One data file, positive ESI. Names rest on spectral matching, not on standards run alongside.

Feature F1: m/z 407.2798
{"mzs": [159.1123, 200.1524, 213.1641, 307.2417, 325.2541, 335.2433, 343.2638, 353.2496, 354.2572, 371.2585, 372.2581, 389.2739, 390.2695, 407.2828], "intensities": [15, 14, 18, 15, 17, 20, 26, 100, 28, 57, 20, 42, 23, 37], "assignment": ["", "", "C16H21+ loss of C8H18O5", "C23H31+ loss of CH8O5", "C23H33O+ loss of CH6O4", "", "C23H35O2+ loss of CH2O2 + H2O", "C24H33O2+ loss of 3 H2O", "", "C24H35O3+ loss of 2 H2O", "", "", "", "C24H39O5+ precursor"]}
Call: The ion is C24H39O5+. Observed at 3.6 min.
Chance of each structure for C24H38O5 [M+H]+: 0.07 3-alpha-7-beta-12-keto, CC(CCC(=O)O)C1CCC2C3C(O)CC4CC(O)CCC4(C)C3CC(=O)C12C | 0.05 3alpha,9alpha-Dihydroxy-11-oxo-5beta-cholan-24-oic Acid, CC(CCC(=O)O)C1CCC2C3CCC4CC(O)CCC4(C)C3(O)C(=O)CC12C | 0.05 3alpha,12beta-Dihydroxy-11-oxo-5beta-cholan-24-oic Acid, CC(CCC(=O)O)C1CCC2C3CCC4CC(O)CCC4(C)C3C(=O)C(O)C12C | 0.04 7-Ketodeoxycholic acid, CC(CCC(=O)O)C1CCC2C3C(=O)CC4CC(O)CCC4(C)C3CC(O)C12C | 0.79 not listed

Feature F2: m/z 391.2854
{"mzs": [119.0867, 124.0816, 161.1312, 169.1000, 207.1357, 211.1490, 241.1952, 337.2513, 353.2471, 355.2625, 356.2699, 371.2611, 372.2524, 373.2740], "intensities": [10, 11, 27, 19, 15, 12, 10, 26, 31, 100, 32, 10, 10, 55], "assignment": ["C9H11+", "", "C12H17+", "C13H13+", "", "C16H19+ loss of C8H20O4", "C18H25+ loss of C6H14O4", "C24H33O+ loss of 3 H2O", "", "C24H35O2+ loss of 2 H2O", "", "", "", "C24H37O3+ loss of H2O"]}
Call: The ion is C24H39O4+. Observed at 3.7 min.

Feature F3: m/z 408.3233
{"mzs": [87.0546, 95.0588, 112.0876, 119.0843, 121.1001, 149.0932, 208.1847, 281.2274, 390.3103, 391.2942, 393.2653, 406.2368, 406.3071, 408.3240], "intensities": [1, 3, 14, 2, 2, 1, 2, 1, 2, 3, 2, 1, 5, 100], "assignment": ["C3H7N2O+", "", "C5H10N3+", "C9H11+", "C9H13+", "C5H13N2O3+", "", "C21H29+ loss of C2H13N3O3", "C23H40N3O2+ loss of H2O", "C23H39N2O3+ loss of NH3", "", "", "", "C23H42N3O3+ precursor"]}
Call: Tentative composition C23H42N3O3+. Observed at 3.7 min.

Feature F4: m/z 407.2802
{"mzs": [197.1332, 213.1649, 231.1787, 243.1390, 307.2420, 325.2542, 335.2395, 353.2487, 354.2505, 371.2604, 372.2637, 389.2691, 390.2762, 407.2773], "intensities": [10, 12, 8, 11, 19, 30, 16, 100, 23, 62, 18, 93, 21, 27], "assignment": ["C15H17+", "C16H21+ loss of C8H18O5", "", "", "C23H31+ loss of CH8O5", "C23H33O+ loss of CH6O4", "C24H31O+ loss of H8O4", "C24H33O2+ loss of 3 H2O", "", "C24H35O3+ loss of 2 H2O", "", "C24H37O4+ loss of H2O", "", "C24H39O5+ precursor"]}
Call: [M+H]+ of C24H38O5. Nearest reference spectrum 3-alpha-7-beta-12-keto, CC(CCC(=O)O)C1CCC2C3C(O)CC4CC(O)CCC4(C)C3CC(=O)C12C; the fit is partial, so an isomer is as likely. Observed at 3.8 min.

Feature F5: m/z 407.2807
{"mzs": [112.0862, 213.1656, 243.1361, 307.2424, 308.2526, 325.2534, 335.2402, 353.2497, 354.2557, 371.2593, 389.2684, 390.2742, 391.2735, 407.2828], "intensities": [22, 18, 18, 23, 12, 17, 13, 94, 18, 52, 100, 18, 9, 25], "assignment": ["", "C16H21+ loss of C8H18O5", "", "C23H31+ loss of CH8O5", "", "C23H33O+ loss of CH6O4", "C24H31O+ loss of H8O4", "C24H33O2+ loss of 3 H2O", "", "C24H35O3+ loss of 2 H2O", "C24H37O4+ loss of H2O", "", "", "C24H39O5+ precursor"]}
Call: The ion is C24H39O5+. Observed at 3.8 min.

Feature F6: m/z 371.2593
{"mzs": [133.1017, 143.0884, 159.1184, 169.1000, 175.1151, 195.1420, 199.1447, 225.1274, 225.1645, 271.1724, 335.2404, 353.2497, 354.2550, 371.2607], "intensities": [13, 9, 12, 9, 11, 9, 10, 9, 17, 9, 34, 100, 29, 95], "assignment": ["C10H13+", "", "", "C13H13+", "", "", "", "C16H17O+ loss of C8H18O2", "C17H21+ loss of C7H14O3", "", "", "C24H33O2+ loss of H2O", "", "C24H35O3+ precursor"]}
Call: The ion is C24H35O3+. Possibly formed in the source. Observed at 3.9 min.

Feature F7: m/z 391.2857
{"mzs": [119.0866, 145.1010, 147.1169, 159.1180, 199.1494, 207.1389, 213.1642, 337.2542, 355.2653, 356.2679, 357.2729, 373.2746, 374.2773, 391.2834], "intensities": [5, 5, 5, 5, 6, 5, 8, 12, 100, 18, 6, 24, 5, 5], "assignment": ["C9H11+", "C11H13+", "C11H15+", "C12H15+", "C15H19+ loss of C9H20O4", "C13H19O2+ loss of C11H20O2", "C16H21+ loss of C8H18O4", "C24H33O+ loss of 3 H2O", "C24H35O2+ loss of 2 H2O", "", "", "C24H37O3+ loss of H2O", "", "C24H39O4+ precursor"]}
Call: The ion is C24H39O4+. Observed at 3.9 min.

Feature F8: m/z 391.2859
{"mzs": [145.1006, 147.1174, 161.1331, 207.1410, 213.1657, 241.1965, 319.2454, 337.2536, 338.2563, 355.2650, 356.2678, 373.2762, 374.2777, 391.2858], "intensities": [4, 5, 4, 5, 5, 3, 4, 12, 4, 100, 22, 25, 5, 4], "assignment": ["C11H13+", "C11H15+", "", "", "C16H21+ loss of C8H18O4", "", "", "C24H33O+ loss of 3 H2O", "", "C24H35O2+ loss of 2 H2O", "", "C24H37O3+ loss of H2O", "", "C24H39O4+ precursor"]}
Call: The ion is C24H39O4+. Observed at 3.9 min.

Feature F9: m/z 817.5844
{"mzs": [213.1636, 337.2542, 355.2646, 356.2675, 373.2743, 374.2776, 391.2853, 799.5787, 800.5756, 817.5793], "intensities": [3, 5, 100, 26, 54, 13, 13, 3, 4, 7], "assignment": ["", "C24H33O+", "C24H35O2+", "", "C24H37O3+", "", "C24H39O4+", "", "", "C48H81O10+ precursor"]}
Call: The ion is C48H81O10+. Class: Steroids and steroid derivatives. Observed at 3.9 min.
Chance of each structure for C24H40O5 [2M+H]+: 0.30 cholic acid, CC(CCC(=O)O)C1CCC2C3C(O)CC4CC(O)CCC4(C)C3CC(O)C12C | 0.70 not listed

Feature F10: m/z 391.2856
{"mzs": [119.0853, 145.1018, 159.1169, 173.1332, 213.1638, 337.2535, 338.2570, 355.2648, 356.2677, 357.2703, 371.2602, 373.2767, 374.2780, 391.2856], "intensities": [3, 3, 4, 4, 7, 12, 4, 100, 20, 3, 5, 25, 8, 5], "assignment": ["", "", "C12H15+", "C13H17+", "C16H21+ loss of C8H18O4", "C24H33O+ loss of 3 H2O", "", "C24H35O2+ loss of 2 H2O", "", "", "", "C24H37O3+ loss of H2O", "", "C24H39O4+ precursor"]}
Call: The ion is C24H39O4+. Observed at 4.0 min.

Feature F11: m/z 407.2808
{"mzs": [95.0588, 112.0891, 200.1599, 213.1630, 231.1801, 307.2424, 325.2565, 353.2508, 371.2572, 372.2626, 389.2702, 390.2763, 391.2845, 407.2780], "intensities": [10, 16, 12, 18, 10, 15, 28, 38, 100, 23, 91, 10, 11, 55], "assignment": ["", "", "", "C16H21+ loss of C8H18O5", "", "C23H31+ loss of CH8O5", "", "C24H33O2+ loss of 3 H2O", "C24H35O3+ loss of 2 H2O", "", "C24H37O4+ loss of H2O", "", "", "C24H39O5+ precursor"]}
Call: The ion is C24H39O5+. Observed at 4.0 min.

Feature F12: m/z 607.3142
{"mzs": [124.0781, 148.0776, 166.0860, 180.1036, 181.1046, 273.1646, 291.1765, 301.1529, 303.1397, 303.1718, 304.1757, 305.1510, 604.3878, 607.3201], "intensities": [15, 28, 86, 100, 13, 14, 50, 16, 14, 90, 20, 36, 13, 29], "assignment": ["", "", "C9H12NO2+", "C10H14NO2+", "", "C21H21+", "C21H23O+", "", "C21H19O2+", "", "", "", "", "C33H43N4O7+ precursor"]}
Call: Ion C33H43N4O7+, likely [M+H]+ of C33H42N4O7; structure open. Class: Tetrapyrroles and derivatives. Observed at 4.1 min.

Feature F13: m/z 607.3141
{"mzs": [148.0770, 166.0867, 180.1032, 273.1607, 287.1418, 291.1723, 292.1736, 301.1538, 303.1715, 304.1762, 305.1499, 357.1461, 482.2347, 607.3134], "intensities": [29, 81, 73, 20, 13, 93, 14, 12, 72, 14, 29, 13, 10, 100], "assignment": ["C9H10NO+", "C9H12NO2+", "C10H14NO2+", "C16H21N2O2+", "", "", "", "C17H21N2O3+", "C17H23N2O3+", "", "C16H21N2O4+", "", "C31H32NO4+ loss of C2H11N3O3", "C33H43N4O7+ precursor"]}
Call: Ion C33H43N4O7+, likely [M+H]+ of C33H42N4O7; structure open. Observed at 4.1 min.

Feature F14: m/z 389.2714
{"mzs": [169.1019, 193.1226, 245.1556, 271.1721, 311.2039, 317.2286, 335.2390, 336.2443, 353.2495, 354.2525, 371.2609, 372.2643, 387.1724, 389.2713], "intensities": [7, 8, 13, 12, 7, 11, 43, 9, 100, 23, 62, 17, 28, 76], "assignment": ["C13H13+", "C12H17O2+ loss of C12H20O2", "C16H21O2+ loss of C8H16O2", "", "", "C24H29+ loss of H8O4", "C24H31O+ loss of 3 H2O", "", "C24H33O2+ loss of 2 H2O", "", "C24H35O3+ loss of H2O", "", "", "C24H37O4+ precursor"]}
Call: The ion is C24H37O4+. Class: Steroids and steroid derivatives. Observed at 4.2 min.

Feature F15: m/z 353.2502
{"mzs": [143.0866, 145.1018, 169.1031, 183.1203, 185.1341, 227.1443, 235.1481, 245.1536, 253.1611, 271.1718, 317.2272, 335.2410, 336.2426, 353.2496], "intensities": [22, 22, 16, 16, 17, 14, 19, 34, 13, 39, 13, 33, 13, 100], "assignment": ["C11H11+", "C11H13+", "", "", "C14H17+ loss of C10H16O2", "C16H19O+ loss of C8H14O", "C18H19+ loss of C6H14O2", "C16H21O2+ loss of C8H12", "C18H21O+ loss of C6H12O", "C18H23O2+ loss of C6H10", "C24H29+ loss of 2 H2O", "", "", "C24H33O2+ precursor"]}
Call: The ion is C24H33O2+. Class: Steroids and steroid derivatives. Possibly formed in the source. Observed at 4.2 min.

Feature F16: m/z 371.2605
{"mzs": [131.0846, 157.1029, 195.1363, 197.1319, 213.1625, 225.1652, 227.1452, 281.1920, 317.2322, 335.2395, 353.2485, 354.2502, 355.2627, 371.2604], "intensities": [9, 12, 9, 9, 15, 8, 17, 11, 10, 39, 75, 12, 13, 100], "assignment": ["C10H11+", "", "C12H19O2+ loss of C12H16O", "C15H17+ loss of C9H18O3", "C16H21+ loss of C8H14O3", "C17H21+ loss of C7H14O3", "C16H19O+ loss of C8H16O2", "C20H25O+ loss of C4H10O2", "", "C24H31O+ loss of 2 H2O", "C24H33O2+ loss of H2O", "", "", "C24H35O3+ precursor"]}
Call: Tentative composition C24H35O3+. Possibly formed in the source. Observed at 4.2 min.

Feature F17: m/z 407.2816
{"mzs": [145.1024, 197.1330, 213.1650, 243.1393, 245.1549, 307.2444, 335.2390, 353.2498, 354.2530, 371.2602, 372.2632, 389.2708, 390.2741, 407.2805], "intensities": [6, 5, 9, 15, 7, 18, 17, 100, 25, 40, 11, 56, 13, 18], "assignment": ["C11H13+", "C15H17+", "C16H21+ loss of C8H18O5", "", "C16H21O2+ loss of C8H18O3", "C23H31+ loss of CH8O5", "C24H31O+ loss of H8O4", "C24H33O2+ loss of 3 H2O", "", "C24H35O3+ loss of 2 H2O", "", "C24H37O4+ loss of H2O", "", "C24H39O5+ precursor"]}
Call: Formula C24H38O5, ion [M+H]+. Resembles 3-alpha-7-beta-12-keto (CC(CCC(=O)O)C1CCC2C3C(O)CC4CC(O)CCC4(C)C3CC(=O)C12C) but not peak for peak; possibly an isomer. Ambiguous: 7-Ketodeoxycholic acid (CC(CCC(=O)O)C1CCC2C3C(=O)CC4CC(O)CCC4(C)C3CC(O)C12C) fits too. Observed at 4.3 min.

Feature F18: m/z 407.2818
{"mzs": [197.1335, 199.1496, 213.1654, 243.1396, 307.2434, 325.2560, 335.2391, 353.2495, 354.2532, 371.2603, 372.2657, 389.2705, 390.2730, 407.2809], "intensities": [6, 6, 13, 18, 20, 6, 14, 100, 27, 46, 9, 65, 14, 19], "assignment": ["C15H17+", "C15H19+", "C16H21+ loss of C8H18O5", "", "C23H31+ loss of CH8O5", "", "C24H31O+ loss of H8O4", "C24H33O2+ loss of 3 H2O", "", "C24H35O3+ loss of 2 H2O", "", "C24H37O4+ loss of H2O", "", "C24H39O5+ precursor"]}
Call: C24H38O5, [M+H]+: 3-alpha-7-beta-12-keto or an isomer (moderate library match). CC(CCC(=O)O)C1CCC2C3C(O)CC4CC(O)CCC4(C)C3CC(=O)C12C. Observed at 4.3 min.

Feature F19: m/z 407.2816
{"mzs": [183.1169, 213.1651, 231.1761, 243.1411, 307.2434, 335.2397, 336.2402, 353.2505, 354.2548, 371.2603, 372.2648, 389.2707, 390.2735, 407.2814], "intensities": [6, 13, 10, 24, 19, 15, 5, 100, 23, 49, 12, 60, 13, 19], "assignment": ["C14H15+", "C16H21+ loss of C8H18O5", "C16H23O+ loss of C8H16O4", "", "C23H31+ loss of CH8O5", "C24H31O+ loss of H8O4", "", "C24H33O2+ loss of 3 H2O", "", "C24H35O3+ loss of 2 H2O", "", "C24H37O4+ loss of H2O", "", "C24H39O5+ precursor"]}
Call: Tentative: 3-alpha-7-beta-12-keto (C24H38O5, [M+H]+), CC(CCC(=O)O)C1CCC2C3C(O)CC4CC(O)CCC4(C)C3CC(=O)C12C, or a close isomer. The isomer 7-Ketodeoxycholic acid (CC(CCC(=O)O)C1CCC2C3C(=O)CC4CC(O)CCC4(C)C3CC(O)C12C) fits about as well. Observed at 4.3 min.

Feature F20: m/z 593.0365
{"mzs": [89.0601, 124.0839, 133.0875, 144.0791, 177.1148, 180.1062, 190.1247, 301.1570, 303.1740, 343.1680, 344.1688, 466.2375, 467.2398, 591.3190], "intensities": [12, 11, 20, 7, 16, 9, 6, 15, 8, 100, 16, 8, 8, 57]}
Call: Not annotated. Observed at 4.3 min.

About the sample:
Sample origin: Homo sapiens
Mass spectrometer: impact
This injection: clinical group: healthy; extract: ethanol-water (9:1); material: feces; method: C18 reverse phase, ESI positive, Maxis Impact HD; time: day 2
Title: Malawi Legume Study
MassIVE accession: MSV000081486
